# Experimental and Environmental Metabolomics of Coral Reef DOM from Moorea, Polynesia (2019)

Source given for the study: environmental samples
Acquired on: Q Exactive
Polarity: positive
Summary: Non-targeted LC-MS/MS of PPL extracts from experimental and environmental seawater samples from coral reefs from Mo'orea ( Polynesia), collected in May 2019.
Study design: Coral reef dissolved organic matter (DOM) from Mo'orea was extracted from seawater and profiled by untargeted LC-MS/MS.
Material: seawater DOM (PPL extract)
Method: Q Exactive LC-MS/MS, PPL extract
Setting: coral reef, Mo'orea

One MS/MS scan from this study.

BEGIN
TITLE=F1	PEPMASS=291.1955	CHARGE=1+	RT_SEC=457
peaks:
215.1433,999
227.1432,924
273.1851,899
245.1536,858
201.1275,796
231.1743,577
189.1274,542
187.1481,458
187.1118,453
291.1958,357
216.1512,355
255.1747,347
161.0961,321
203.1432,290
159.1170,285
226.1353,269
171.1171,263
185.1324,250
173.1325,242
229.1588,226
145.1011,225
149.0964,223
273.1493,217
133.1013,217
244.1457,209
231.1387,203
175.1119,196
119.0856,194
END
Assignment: Assigned ions: 273.1851 C18H25O2+, 245.1536 C16H21O2+, 231.1743 C16H23O+, 227.1432 C16H19O+, 215.1433 C15H19O+, 201.1275 C14H17O+. The ion is C18H27O3+.
